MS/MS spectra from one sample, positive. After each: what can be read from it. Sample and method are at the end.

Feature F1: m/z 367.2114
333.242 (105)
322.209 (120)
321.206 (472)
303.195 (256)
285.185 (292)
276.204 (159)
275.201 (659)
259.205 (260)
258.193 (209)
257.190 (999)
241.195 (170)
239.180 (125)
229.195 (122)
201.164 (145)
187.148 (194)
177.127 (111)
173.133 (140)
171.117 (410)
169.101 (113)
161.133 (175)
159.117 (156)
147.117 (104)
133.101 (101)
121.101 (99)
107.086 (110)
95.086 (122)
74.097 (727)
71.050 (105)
Fragments: 321.206 C19H29O4+, 275.201 C18H27O2+, 257.190 C18H25O+, 171.117 C13H15+. Likely formula C20H30O6 ([M+H]+, ion C20H31O6+). tR 500 s.

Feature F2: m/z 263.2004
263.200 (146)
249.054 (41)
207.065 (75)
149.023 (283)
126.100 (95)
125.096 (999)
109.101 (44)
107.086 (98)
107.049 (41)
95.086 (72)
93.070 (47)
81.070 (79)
Fragment formulas: 125.096 C8H13O+, 107.086 C8H11+. The ion is C17H27O2+. tR 491 s.

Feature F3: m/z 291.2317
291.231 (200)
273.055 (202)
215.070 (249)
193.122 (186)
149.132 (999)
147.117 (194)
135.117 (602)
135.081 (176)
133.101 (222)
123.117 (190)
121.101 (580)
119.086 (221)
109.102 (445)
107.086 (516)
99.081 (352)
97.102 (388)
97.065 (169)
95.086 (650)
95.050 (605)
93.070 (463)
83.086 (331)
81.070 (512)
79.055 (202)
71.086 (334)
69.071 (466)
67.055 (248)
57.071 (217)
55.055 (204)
Assigned ions: 149.132 C11H17+, 107.086 C8H11+, 95.086 C7H11+, 95.050 C6H7O+. The ion is C19H31O2+. tR 493 s.

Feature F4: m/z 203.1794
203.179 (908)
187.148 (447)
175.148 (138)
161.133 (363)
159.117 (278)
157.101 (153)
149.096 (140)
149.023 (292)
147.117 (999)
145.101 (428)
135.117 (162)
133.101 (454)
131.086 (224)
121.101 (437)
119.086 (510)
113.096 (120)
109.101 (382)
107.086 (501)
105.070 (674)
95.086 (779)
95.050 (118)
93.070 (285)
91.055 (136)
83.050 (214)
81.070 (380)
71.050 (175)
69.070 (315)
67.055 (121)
Fragment formulas: 119.086 C9H11+, 107.086 C8H11+, 105.070 C8H9+, 95.086 C7H11+. The ion is C15H23+. tR 495 s.

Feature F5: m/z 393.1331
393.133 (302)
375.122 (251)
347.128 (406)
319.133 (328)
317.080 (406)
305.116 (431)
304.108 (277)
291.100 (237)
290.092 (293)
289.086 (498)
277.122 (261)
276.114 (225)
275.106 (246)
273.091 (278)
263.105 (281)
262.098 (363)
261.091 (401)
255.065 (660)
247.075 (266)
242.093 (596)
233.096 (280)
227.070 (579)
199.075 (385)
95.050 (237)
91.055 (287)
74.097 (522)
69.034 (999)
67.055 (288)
Fragments: 255.065 C15H11O4+, 227.070 C14H11O3+, 69.034 C4H5O+. The ion is C23H21O6+. tR 488 s.

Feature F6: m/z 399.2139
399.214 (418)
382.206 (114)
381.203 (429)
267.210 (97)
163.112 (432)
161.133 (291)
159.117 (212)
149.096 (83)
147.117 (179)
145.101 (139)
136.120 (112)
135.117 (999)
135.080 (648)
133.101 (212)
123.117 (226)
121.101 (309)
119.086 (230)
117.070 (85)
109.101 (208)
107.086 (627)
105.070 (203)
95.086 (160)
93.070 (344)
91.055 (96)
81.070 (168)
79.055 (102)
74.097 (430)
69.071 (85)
Main product ions: 381.203 C22H30NaO4+, 163.112 C11H15O+, 135.080 C9H11O+, 107.086 C8H11+. Likely formula C22H32O5 ([M+Na]+, ion C22H32NaO5+). tR 491 s.

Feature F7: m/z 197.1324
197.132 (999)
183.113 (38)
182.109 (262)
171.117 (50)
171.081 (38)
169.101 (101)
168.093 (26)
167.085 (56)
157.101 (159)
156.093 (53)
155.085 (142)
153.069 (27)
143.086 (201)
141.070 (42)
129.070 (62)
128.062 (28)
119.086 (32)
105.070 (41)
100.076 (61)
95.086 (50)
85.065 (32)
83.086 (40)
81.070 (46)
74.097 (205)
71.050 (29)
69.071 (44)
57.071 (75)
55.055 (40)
Peaks explained: 169.101 C13H13+, 157.101 C12H13+, 155.085 C12H11+, 143.086 C11H11+. The ion is C15H17+. May be an in-source fragment. tR 483 s.

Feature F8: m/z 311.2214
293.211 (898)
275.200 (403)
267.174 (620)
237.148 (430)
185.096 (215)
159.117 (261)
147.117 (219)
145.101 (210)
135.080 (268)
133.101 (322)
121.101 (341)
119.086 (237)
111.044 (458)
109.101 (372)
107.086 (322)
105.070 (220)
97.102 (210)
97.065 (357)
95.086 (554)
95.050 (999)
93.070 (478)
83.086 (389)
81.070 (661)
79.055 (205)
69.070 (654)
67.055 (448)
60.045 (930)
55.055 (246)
Assigned ions: 293.211 C18H29O3+, 95.050 C6H7O+. The ion is C18H31O4+. tR 491 s.

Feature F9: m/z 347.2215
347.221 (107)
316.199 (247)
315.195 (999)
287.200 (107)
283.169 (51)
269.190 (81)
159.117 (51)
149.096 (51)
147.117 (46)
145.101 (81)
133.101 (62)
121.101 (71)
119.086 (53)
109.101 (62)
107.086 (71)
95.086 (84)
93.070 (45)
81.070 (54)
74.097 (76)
Peaks explained: 315.195 C20H27O3+, 269.190 C19H25O+, 107.086 C8H11+, 95.086 C7H11+. The ion is C21H31O4+. tR 482 s.

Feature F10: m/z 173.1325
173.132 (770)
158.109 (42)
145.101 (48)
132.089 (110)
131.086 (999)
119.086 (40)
The ion is C13H17+. tR 493 s.

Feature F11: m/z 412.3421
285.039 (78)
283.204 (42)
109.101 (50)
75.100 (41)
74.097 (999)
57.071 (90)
The ion is C24H46NO4+. tR 485 s.

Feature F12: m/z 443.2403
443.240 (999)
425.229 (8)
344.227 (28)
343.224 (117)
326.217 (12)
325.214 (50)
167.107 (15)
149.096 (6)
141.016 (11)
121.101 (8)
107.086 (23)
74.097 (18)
Peaks explained: 343.224 C20H32NaO3+, 325.214 C20H30NaO2+, 107.086 C8H11+. Likely formula C24H36O6 ([M+Na]+, ion C24H36NaO6+). Likely class: Prenol lipids. tR 488 s.
Ranked candidates for C24H36O6 [M+Na]+: CC(C)C1(O)C=C2C(=O)CC3C(C)(COC(=O)CCC(=O)O)CCCC3(C)C2CC1: 0.32; Abiesadine w, CC(C)C12C=C3CCC4C(C)(COC(=O)CCC(=O)O)CCCC4(C)C3(CC1)OO2: 0.09; none of these: 0.59

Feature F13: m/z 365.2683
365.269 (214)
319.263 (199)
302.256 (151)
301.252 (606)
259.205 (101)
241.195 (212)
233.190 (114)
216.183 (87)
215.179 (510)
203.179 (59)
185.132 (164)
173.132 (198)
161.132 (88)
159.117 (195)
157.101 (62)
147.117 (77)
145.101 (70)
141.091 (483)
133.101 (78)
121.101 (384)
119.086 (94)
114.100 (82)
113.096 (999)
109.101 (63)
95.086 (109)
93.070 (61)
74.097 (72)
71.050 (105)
The ion is C22H37O4+. tR 496 s.

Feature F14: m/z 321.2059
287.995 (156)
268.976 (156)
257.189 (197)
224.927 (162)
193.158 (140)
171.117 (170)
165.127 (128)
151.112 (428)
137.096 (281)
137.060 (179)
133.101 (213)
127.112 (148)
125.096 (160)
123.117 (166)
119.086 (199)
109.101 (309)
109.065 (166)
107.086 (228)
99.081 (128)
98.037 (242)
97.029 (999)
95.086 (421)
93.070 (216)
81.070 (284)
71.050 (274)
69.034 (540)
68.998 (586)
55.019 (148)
Assigned ions: 97.029 C5H5O2+, 69.034 C4H5O+, 68.998 C3HO2+. The ion is C19H29O4+. tR 503 s.

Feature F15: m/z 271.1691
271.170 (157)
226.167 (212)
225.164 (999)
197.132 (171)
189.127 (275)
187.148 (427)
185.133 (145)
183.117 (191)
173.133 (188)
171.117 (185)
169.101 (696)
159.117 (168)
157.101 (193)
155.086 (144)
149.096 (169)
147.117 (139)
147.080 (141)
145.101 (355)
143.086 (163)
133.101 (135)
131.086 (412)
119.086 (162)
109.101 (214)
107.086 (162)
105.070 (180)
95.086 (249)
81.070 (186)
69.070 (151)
The ion is C18H23O2+. tR 487 s.

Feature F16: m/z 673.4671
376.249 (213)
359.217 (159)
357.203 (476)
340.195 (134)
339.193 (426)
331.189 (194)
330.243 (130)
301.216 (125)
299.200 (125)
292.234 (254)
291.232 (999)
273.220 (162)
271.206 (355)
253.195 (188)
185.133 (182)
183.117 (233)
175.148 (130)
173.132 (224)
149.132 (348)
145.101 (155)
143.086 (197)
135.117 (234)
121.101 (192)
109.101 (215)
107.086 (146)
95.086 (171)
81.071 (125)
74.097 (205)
The ion is C40H65O8+. tR 492 s.

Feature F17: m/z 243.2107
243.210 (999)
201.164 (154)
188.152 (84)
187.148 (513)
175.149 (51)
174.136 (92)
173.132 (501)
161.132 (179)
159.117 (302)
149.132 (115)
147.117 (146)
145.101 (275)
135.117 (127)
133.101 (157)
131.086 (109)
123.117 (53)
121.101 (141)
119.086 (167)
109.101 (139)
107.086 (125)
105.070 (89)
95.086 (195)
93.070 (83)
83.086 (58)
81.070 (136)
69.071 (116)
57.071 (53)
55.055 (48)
Assigned ions: 187.148 C14H19+, 95.086 C7H11+. The ion is C18H27+. tR 493 s.

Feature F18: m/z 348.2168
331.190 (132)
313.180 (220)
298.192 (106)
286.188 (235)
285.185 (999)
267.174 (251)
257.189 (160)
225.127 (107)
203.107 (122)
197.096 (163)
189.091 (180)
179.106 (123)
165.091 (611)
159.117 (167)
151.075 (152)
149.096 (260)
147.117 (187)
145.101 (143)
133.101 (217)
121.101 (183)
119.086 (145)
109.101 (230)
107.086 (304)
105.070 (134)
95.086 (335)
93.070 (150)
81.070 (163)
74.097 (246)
Fragment formulas: 285.185 C19H25O2+, 165.091 C10H13O2+. The ion is C20H30NO4+. tR 497 s.

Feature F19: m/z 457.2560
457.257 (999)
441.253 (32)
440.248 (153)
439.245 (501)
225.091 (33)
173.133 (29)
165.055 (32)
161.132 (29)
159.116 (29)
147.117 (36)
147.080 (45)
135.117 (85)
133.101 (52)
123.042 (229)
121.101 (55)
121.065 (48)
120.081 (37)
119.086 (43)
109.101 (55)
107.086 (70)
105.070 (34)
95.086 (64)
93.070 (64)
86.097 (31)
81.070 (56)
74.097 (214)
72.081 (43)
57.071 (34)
Peaks explained: 439.245 C25H36NaO5+, 123.042 C5H8NaO2+, 107.086 C8H11+. Likely formula C25H38O6 ([M+Na]+, ion C25H38NaO6+). Likely class: Prenol lipids. tR 498 s.

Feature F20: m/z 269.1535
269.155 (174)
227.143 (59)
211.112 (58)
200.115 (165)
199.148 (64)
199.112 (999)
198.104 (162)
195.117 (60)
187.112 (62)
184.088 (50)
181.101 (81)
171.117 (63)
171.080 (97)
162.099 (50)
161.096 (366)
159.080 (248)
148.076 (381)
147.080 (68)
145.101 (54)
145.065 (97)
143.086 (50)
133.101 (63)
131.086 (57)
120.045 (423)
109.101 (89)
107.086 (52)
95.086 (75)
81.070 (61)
Assigned ions: 199.112 C14H15O+, 161.096 C11H13O+, 159.080 C11H11O+. The ion is C18H21O2+. tR 499 s.

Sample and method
Source given for the study: environmental samples
Mass spectrometer: Q Exactive HF
Preparation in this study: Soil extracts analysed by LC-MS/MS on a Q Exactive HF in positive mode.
Method: positive mode LC-MS/MS, Q Exactive HF
Setting: forest
Material: forest soil
Study: Tuebingen Forest Soil Meta-Metabolome
Repository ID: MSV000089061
